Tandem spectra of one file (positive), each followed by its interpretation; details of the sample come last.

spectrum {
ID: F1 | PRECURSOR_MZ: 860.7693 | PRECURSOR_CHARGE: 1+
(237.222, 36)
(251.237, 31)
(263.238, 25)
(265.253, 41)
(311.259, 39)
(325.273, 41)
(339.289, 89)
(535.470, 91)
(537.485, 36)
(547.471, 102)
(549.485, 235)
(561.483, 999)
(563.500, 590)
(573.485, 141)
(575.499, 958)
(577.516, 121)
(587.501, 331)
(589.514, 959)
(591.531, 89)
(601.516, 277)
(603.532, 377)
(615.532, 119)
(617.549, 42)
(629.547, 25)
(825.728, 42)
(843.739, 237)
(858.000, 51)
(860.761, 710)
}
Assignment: Lipid: TG 51:3 (C54H98O6, [M+NH4]+). Observed at 620 s.
Annotated peaks: m/z 265.253 C18H33O+; m/z 325.273 C20H37O3+; m/z 339.289 C21H39O3+; m/z 535.470 C34H63O4+; m/z 547.471 C35H63O4+; m/z 549.485 C35H65O4+; m/z 573.485 C37H65O4+; m/z 587.501 C38H67O4+; m/z 601.516 C39H69O4+; m/z 603.532 C39H71O4+; m/z 615.532 C40H71O4+; m/z 617.549 C40H73O4+

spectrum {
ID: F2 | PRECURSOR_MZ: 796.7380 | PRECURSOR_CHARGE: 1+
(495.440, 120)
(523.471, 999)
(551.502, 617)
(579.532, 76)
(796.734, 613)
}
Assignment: triacylglycerol; TG 46:0; C49H94O6; [M+NH4]+. Observed at 622 s.
Annotated peaks: m/z 495.440 C31H59O4+; m/z 523.471 C33H63O4+; m/z 551.502 C35H67O4+; m/z 579.532 C37H71O4+; m/z 796.734 C49H98NO6+ (precursor)

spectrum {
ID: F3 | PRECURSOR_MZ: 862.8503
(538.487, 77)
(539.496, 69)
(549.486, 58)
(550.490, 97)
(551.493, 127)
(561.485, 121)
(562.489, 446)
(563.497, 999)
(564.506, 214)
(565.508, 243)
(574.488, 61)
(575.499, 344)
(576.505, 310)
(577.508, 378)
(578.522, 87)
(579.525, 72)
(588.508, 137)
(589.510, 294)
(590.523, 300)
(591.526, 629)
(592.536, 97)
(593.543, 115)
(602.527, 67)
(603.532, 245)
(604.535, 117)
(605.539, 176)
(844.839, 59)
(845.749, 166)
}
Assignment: Unknown. Observed at 623 s.

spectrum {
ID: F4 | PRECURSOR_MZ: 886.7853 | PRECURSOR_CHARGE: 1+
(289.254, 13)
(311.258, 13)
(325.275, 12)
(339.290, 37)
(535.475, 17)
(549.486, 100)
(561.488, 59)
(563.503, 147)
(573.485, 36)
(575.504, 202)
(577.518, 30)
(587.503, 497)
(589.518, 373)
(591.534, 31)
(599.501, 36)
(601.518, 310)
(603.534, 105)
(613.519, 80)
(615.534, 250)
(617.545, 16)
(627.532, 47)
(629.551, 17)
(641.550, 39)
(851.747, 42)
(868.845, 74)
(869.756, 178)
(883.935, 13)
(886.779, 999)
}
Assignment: Lipid: TG 53:4 (C56H100O6, [M+NH4]+). Observed at 623 s.
Annotated peaks: m/z 339.290 C21H39O3+; m/z 549.486 C35H65O4+; m/z 561.488 C36H65O4+; m/z 563.503 C36H67O4+; m/z 573.485 C37H65O4+; m/z 575.504 C37H67O4+; m/z 577.518 C37H69O4+; m/z 587.503 C38H67O4+; m/z 589.518 C38H69O4+; m/z 591.534 C38H71O4+; m/z 599.501 C39H67O4+; m/z 601.518 C39H69O4+; m/z 603.534 C39H71O4+; m/z 613.519 C40H69O4+; m/z 615.534 C40H71O4+; m/z 627.532 C41H71O4+; m/z 641.550 C42H73O4+; m/z 851.747 C56H99O5+ loss of H2O + NH3; m/z 869.756 C56H101O6+ loss of NH3; m/z 886.779 C56H104NO6+ (precursor)

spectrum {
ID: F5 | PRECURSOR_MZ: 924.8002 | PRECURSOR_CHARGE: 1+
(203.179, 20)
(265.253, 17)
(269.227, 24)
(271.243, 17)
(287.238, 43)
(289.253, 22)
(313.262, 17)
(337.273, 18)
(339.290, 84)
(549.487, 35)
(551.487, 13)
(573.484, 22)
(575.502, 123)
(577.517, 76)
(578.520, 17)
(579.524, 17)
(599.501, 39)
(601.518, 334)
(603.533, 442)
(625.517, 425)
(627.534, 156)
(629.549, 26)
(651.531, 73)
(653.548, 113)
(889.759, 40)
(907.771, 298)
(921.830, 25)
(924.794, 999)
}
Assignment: Lipid: TG 56:6 (C59H102O6, [M+NH4]+). Observed at 623 s.
Annotated peaks: m/z 203.179 C15H23+; m/z 269.227 C20H29+; m/z 287.238 C20H31O+; m/z 289.253 C20H33O+; m/z 337.273 C21H37O3+; m/z 339.290 C21H39O3+; m/z 549.487 C35H65O4+; m/z 575.502 C37H67O4+; m/z 577.517 C37H69O4+; m/z 599.501 C39H67O4+; m/z 601.518 C39H69O4+; m/z 603.533 C39H71O4+; m/z 625.517 C41H69O4+; m/z 627.534 C41H71O4+; m/z 629.549 C41H73O4+; m/z 651.531 C43H71O4+; m/z 653.548 C43H73O4+; m/z 907.771 C59H103O6+ loss of NH3; m/z 924.794 C59H106NO6+ (precursor)

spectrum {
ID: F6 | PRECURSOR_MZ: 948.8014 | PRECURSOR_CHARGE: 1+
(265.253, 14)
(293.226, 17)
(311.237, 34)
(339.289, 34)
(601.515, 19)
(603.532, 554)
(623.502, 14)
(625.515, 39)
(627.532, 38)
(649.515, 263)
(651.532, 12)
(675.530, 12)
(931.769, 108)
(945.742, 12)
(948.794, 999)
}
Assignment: Lipid: TG 58:8 (C61H102O6, [M+NH4]+). Observed at 624 s.
Annotated peaks: m/z 311.237 C22H31O+; m/z 339.289 C21H39O3+; m/z 603.532 C39H71O4+; m/z 627.532 C41H71O4+; m/z 948.794 C61H106NO6+ (precursor)

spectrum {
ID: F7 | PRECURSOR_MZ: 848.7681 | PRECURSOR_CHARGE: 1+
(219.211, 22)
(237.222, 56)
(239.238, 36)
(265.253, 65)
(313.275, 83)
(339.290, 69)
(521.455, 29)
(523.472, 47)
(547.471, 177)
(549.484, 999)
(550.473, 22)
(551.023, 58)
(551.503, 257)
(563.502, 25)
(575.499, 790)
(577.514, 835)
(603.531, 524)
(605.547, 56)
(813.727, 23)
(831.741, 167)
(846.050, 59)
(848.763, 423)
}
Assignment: triacylglycerol; TG 50:2; C53H98O6; [M+NH4]+. Observed at 625 s.
Annotated peaks: m/z 237.222 C16H29O+; m/z 265.253 C18H33O+; m/z 313.275 C19H37O3+; m/z 339.290 C21H39O3+; m/z 523.472 C33H63O4+; m/z 547.471 C35H63O4+; m/z 551.503 C35H67O4+; m/z 831.741 C53H99O6+ loss of NH3; m/z 848.763 C53H102NO6+ (precursor)

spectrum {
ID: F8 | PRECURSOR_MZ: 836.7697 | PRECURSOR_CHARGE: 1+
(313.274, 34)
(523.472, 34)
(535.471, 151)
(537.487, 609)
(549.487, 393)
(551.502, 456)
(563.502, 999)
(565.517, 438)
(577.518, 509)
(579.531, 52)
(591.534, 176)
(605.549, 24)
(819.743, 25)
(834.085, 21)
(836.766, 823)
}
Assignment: triacylglycerol; TG 49:1; C52H98O6; [M+NH4]+. Only the total of carbons and double bonds is known. Observed at 632 s.
Annotated peaks: m/z 535.471 C34H63O4+; m/z 537.487 C34H65O4+; m/z 549.487 C35H65O4+; m/z 551.502 C35H67O4+; m/z 563.502 C36H67O4+; m/z 565.517 C36H69O4+; m/z 577.518 C37H69O4+; m/z 591.534 C38H71O4+; m/z 836.766 C52H102NO6+ (precursor)

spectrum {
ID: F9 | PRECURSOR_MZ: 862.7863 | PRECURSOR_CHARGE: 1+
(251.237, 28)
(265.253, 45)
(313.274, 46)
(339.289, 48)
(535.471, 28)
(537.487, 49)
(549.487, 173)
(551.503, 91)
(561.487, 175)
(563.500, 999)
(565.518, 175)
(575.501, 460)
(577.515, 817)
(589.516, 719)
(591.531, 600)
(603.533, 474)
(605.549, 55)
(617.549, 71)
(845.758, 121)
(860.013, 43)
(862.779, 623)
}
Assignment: triacylglycerol; TG 51:2; C54H100O6; [M+NH4]+. Observed at 633 s.
Annotated peaks: m/z 265.253 C18H33O+; m/z 313.274 C19H37O3+; m/z 339.289 C21H39O3+; m/z 537.487 C34H65O4+; m/z 549.487 C35H65O4+; m/z 551.503 C35H67O4+; m/z 561.487 C36H65O4+; m/z 565.518 C36H69O4+; m/z 575.501 C37H67O4+; m/z 603.533 C39H71O4+; m/z 605.549 C39H73O4+; m/z 617.549 C40H73O4+; m/z 845.758 C54H101O6+ loss of NH3; m/z 862.779 C54H104NO6+ (precursor)

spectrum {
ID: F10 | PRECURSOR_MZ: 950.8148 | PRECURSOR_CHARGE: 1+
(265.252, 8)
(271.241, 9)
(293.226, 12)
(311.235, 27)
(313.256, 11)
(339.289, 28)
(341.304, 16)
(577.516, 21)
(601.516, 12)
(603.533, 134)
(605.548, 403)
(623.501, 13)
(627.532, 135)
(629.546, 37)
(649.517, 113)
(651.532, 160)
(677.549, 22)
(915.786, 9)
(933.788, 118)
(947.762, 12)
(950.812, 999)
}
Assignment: Level 3: TG 58:7 | C61H104O6 | [M+NH4]+. Observed at 633 s.
Annotated peaks: m/z 339.289 C21H39O3+; m/z 577.516 C37H69O4+; m/z 603.533 C39H71O4+; m/z 605.548 C39H73O4+; m/z 627.532 C41H71O4+; m/z 649.517 C43H69O4+; m/z 651.532 C43H71O4+; m/z 677.549 C45H73O4+; m/z 933.788 C61H105O6+ loss of NH3; m/z 950.812 C61H108NO6+ (precursor)

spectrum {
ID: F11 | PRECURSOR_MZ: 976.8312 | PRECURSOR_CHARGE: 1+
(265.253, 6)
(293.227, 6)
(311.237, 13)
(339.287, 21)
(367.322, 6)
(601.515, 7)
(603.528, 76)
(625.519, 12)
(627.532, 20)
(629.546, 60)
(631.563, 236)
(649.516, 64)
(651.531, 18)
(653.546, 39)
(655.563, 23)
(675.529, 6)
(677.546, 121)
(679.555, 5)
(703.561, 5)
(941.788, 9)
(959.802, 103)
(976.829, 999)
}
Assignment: Level 3: TG 60:8 | C63H106O6 | [M+NH4]+. Observed at 634 s.
Annotated peaks: m/z 311.237 C22H31O+; m/z 625.519 C41H69O4+; m/z 627.532 C41H71O4+; m/z 631.563 C41H75O4+; m/z 649.516 C43H69O4+; m/z 651.531 C43H71O4+; m/z 655.563 C43H75O4+; m/z 959.802 C63H107O6+ loss of NH3; m/z 976.829 C63H110NO6+ (precursor)

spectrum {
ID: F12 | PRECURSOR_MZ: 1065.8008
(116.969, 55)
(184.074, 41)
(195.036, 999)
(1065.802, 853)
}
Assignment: Unknown. Observed at 634 s.

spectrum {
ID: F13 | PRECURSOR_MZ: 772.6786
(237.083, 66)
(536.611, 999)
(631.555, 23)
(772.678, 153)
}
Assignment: Unknown. Observed at 635 s.

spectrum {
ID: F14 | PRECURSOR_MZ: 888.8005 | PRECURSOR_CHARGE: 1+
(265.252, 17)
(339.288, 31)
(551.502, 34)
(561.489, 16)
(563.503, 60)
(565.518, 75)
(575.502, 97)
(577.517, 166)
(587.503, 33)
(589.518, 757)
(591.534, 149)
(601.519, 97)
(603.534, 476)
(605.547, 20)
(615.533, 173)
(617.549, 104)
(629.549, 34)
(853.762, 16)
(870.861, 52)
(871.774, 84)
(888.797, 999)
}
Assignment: Lipid: TG 53:3 (C56H102O6, [M+NH4]+). Observed at 636 s.
Annotated peaks: m/z 339.288 C21H39O3+; m/z 551.502 C35H67O4+; m/z 563.503 C36H67O4+; m/z 565.518 C36H69O4+; m/z 575.502 C37H67O4+; m/z 577.517 C37H69O4+; m/z 587.503 C38H67O4+; m/z 589.518 C38H69O4+; m/z 591.534 C38H71O4+; m/z 601.519 C39H69O4+; m/z 603.534 C39H71O4+; m/z 615.533 C40H71O4+; m/z 617.549 C40H73O4+; m/z 629.549 C41H73O4+; m/z 871.774 C56H103O6+ loss of NH3; m/z 888.797 C56H106NO6+ (precursor)

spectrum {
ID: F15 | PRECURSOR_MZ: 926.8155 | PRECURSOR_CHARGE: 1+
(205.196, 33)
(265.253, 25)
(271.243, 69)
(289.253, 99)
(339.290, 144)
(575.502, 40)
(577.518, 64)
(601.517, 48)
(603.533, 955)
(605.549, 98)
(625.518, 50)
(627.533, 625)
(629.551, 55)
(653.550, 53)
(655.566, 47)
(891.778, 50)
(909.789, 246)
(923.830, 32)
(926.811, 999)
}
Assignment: triacylglycerol; TG 56:5; C59H104O6; [M+NH4]+. Only the total of carbons and double bonds is known. Observed at 636 s.
Annotated peaks: m/z 271.243 C20H31+; m/z 289.253 C20H33O+; m/z 339.290 C21H39O3+; m/z 575.502 C37H67O4+; m/z 577.518 C37H69O4+; m/z 601.517 C39H69O4+; m/z 603.533 C39H71O4+; m/z 605.549 C39H73O4+; m/z 625.518 C41H69O4+; m/z 627.533 C41H71O4+; m/z 629.551 C41H73O4+; m/z 653.550 C43H73O4+; m/z 655.566 C43H75O4+; m/z 891.778 C59H103O5+ loss of H2O + NH3; m/z 909.789 C59H105O6+ loss of NH3; m/z 926.811 C59H108NO6+ (precursor)

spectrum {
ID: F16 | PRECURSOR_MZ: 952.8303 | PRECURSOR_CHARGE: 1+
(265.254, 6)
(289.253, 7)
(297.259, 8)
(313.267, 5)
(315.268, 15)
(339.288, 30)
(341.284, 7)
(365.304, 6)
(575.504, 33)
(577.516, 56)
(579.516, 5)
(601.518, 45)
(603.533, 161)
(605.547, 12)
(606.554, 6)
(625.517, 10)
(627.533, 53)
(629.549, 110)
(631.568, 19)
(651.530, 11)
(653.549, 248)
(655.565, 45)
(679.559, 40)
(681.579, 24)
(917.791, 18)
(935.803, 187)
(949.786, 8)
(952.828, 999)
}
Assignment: Lipid: TG 58:6 (C61H106O6, [M+NH4]+). Sum composition; the individual chains are not resolved. Observed at 636 s.
Annotated peaks: m/z 315.268 C22H35O+; m/z 339.288 C21H39O3+; m/z 575.504 C37H67O4+; m/z 601.518 C39H69O4+; m/z 603.533 C39H71O4+; m/z 625.517 C41H69O4+; m/z 627.533 C41H71O4+; m/z 629.549 C41H73O4+; m/z 631.568 C41H75O4+; m/z 653.549 C43H73O4+; m/z 655.565 C43H75O4+; m/z 679.559 C44H73NO4+•; m/z 681.579 C45H77O4+; m/z 917.791 C61H105O5+ loss of H2O + NH3; m/z 935.803 C61H107O6+ loss of NH3; m/z 952.828 C61H110NO6+ (precursor)

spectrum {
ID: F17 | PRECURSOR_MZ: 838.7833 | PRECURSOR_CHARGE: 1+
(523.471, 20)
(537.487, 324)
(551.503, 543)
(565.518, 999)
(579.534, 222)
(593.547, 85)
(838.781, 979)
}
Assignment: [M+NH4]+ of TG 49:0, C52H100O6 (rule-based lipid annotation). Sum composition; the individual chains are not resolved. Observed at 643 s.
Annotated peaks: m/z 537.487 C34H65O4+; m/z 551.503 C35H67O4+; m/z 565.518 C36H69O4+; m/z 579.534 C37H71O4+; m/z 838.781 C52H104NO6+ (precursor)

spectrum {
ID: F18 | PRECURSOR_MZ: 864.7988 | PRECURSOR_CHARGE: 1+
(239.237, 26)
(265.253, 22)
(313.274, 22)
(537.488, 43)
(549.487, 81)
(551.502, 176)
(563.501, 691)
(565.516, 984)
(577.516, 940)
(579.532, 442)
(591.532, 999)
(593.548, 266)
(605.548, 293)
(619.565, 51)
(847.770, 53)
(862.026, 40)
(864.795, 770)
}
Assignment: Lipid: TG 51:1 (C54H102O6, [M+NH4]+). Observed at 645 s.
Annotated peaks: m/z 537.488 C34H65O4+; m/z 549.487 C35H65O4+; m/z 551.502 C35H67O4+; m/z 563.501 C36H67O4+; m/z 565.516 C36H69O4+; m/z 579.532 C37H71O4+; m/z 591.532 C38H71O4+; m/z 593.548 C38H73O4+; m/z 605.548 C39H73O4+; m/z 619.565 C40H75O4+; m/z 864.795 C54H106NO6+ (precursor)

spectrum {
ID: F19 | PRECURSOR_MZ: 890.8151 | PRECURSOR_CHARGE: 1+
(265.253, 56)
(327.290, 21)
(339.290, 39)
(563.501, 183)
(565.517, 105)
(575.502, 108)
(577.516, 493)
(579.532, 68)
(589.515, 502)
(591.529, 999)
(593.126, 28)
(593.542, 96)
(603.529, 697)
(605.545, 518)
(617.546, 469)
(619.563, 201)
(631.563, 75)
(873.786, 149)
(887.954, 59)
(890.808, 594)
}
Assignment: Level 3: TG 53:2 | C56H104O6 | [M+NH4]+. Observed at 646 s.
Annotated peaks: m/z 265.253 C18H33O+; m/z 563.501 C36H67O4+; m/z 565.517 C36H69O4+; m/z 575.502 C37H67O4+; m/z 579.532 C37H71O4+; m/z 619.563 C40H75O4+; m/z 631.563 C41H75O4+; m/z 873.786 C56H105O6+ loss of NH3

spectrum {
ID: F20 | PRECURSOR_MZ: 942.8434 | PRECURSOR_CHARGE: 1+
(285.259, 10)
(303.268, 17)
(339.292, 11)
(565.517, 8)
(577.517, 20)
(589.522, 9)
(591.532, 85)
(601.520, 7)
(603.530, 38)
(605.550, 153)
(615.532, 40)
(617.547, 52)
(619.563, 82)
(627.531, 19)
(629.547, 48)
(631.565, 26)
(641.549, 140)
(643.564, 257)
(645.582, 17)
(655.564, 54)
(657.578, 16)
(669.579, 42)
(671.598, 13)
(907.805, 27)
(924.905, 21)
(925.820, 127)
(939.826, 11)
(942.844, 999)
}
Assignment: Lipid: TG 57:4 (C60H108O6, [M+NH4]+). Observed at 651 s.
Annotated peaks: m/z 303.268 C21H35O+; m/z 339.292 C21H39O3+; m/z 577.517 C37H69O4+; m/z 591.532 C38H71O4+; m/z 605.550 C39H73O4+; m/z 615.532 C40H71O4+; m/z 619.563 C40H75O4+; m/z 629.547 C41H73O4+; m/z 631.565 C41H75O4+; m/z 641.549 C42H73O4+; m/z 643.564 C42H75O4+; m/z 645.582 C42H77O4+; m/z 655.564 C43H75O4+; m/z 657.578 C43H77O4+; m/z 669.579 C44H77O4+; m/z 671.598 C44H79O4+; m/z 925.820 C60H109O6+ loss of NH3; m/z 942.844 C60H112NO6+ (precursor)

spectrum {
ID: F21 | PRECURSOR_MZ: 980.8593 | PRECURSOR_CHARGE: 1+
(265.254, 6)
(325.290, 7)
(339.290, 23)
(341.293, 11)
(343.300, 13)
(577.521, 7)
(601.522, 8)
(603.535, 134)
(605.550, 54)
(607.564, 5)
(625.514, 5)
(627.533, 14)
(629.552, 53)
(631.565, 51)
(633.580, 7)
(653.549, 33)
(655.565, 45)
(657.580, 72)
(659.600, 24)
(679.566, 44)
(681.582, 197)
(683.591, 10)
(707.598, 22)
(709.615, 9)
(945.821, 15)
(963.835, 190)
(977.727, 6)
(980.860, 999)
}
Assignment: triacylglycerol; TG 60:6; C63H110O6; [M+NH4]+. Sum composition; the individual chains are not resolved. Observed at 652 s.
Annotated peaks: m/z 339.290 C21H39O3+; m/z 343.300 C24H39O+; m/z 603.535 C39H71O4+; m/z 605.550 C39H73O4+; m/z 627.533 C41H71O4+; m/z 629.552 C41H73O4+; m/z 631.565 C41H75O4+; m/z 653.549 C43H73O4+; m/z 655.565 C43H75O4+; m/z 657.580 C43H77O4+; m/z 659.600 C43H79O4+; m/z 679.566 C45H75O4+; m/z 681.582 C45H77O4+; m/z 707.598 C47H79O4+; m/z 709.615 C47H81O4+; m/z 963.835 C63H111O6+ loss of NH3; m/z 980.860 C63H114NO6+ (precursor)

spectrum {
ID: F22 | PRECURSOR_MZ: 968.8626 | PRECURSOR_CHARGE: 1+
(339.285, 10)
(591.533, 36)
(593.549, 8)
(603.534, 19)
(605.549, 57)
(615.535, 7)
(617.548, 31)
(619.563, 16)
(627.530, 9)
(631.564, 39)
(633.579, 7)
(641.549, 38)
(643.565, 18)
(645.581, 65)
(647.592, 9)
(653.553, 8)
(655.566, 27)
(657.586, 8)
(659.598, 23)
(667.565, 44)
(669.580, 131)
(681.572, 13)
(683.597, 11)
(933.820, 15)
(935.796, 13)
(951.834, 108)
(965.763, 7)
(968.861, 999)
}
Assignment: [M+NH4]+ of TG 59:5, C62H110O6 (rule-based lipid annotation). Observed at 656 s.
Annotated peaks: m/z 591.533 C38H71O4+; m/z 593.549 C38H73O4+; m/z 603.534 C39H71O4+; m/z 605.549 C39H73O4+; m/z 615.535 C40H71O4+; m/z 617.548 C40H73O4+; m/z 631.564 C41H75O4+; m/z 633.579 C41H77O4+; m/z 641.549 C42H73O4+; m/z 643.565 C42H75O4+; m/z 645.581 C42H77O4+; m/z 653.553 C43H73O4+; m/z 655.566 C43H75O4+; m/z 657.586 C43H77O4+; m/z 659.598 C43H79O4+; m/z 667.565 C44H75O4+; m/z 669.580 C44H77O4+; m/z 681.572 C44H75NO4+•; m/z 683.597 C45H79O4+; m/z 951.834 C62H111O6+ loss of NH3; m/z 968.861 C62H114NO6+ (precursor)

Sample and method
Sample origin: Homo sapiens
This injection: material: cultured liver cells; strain: HepG2; method: positive mode QTOF
Study: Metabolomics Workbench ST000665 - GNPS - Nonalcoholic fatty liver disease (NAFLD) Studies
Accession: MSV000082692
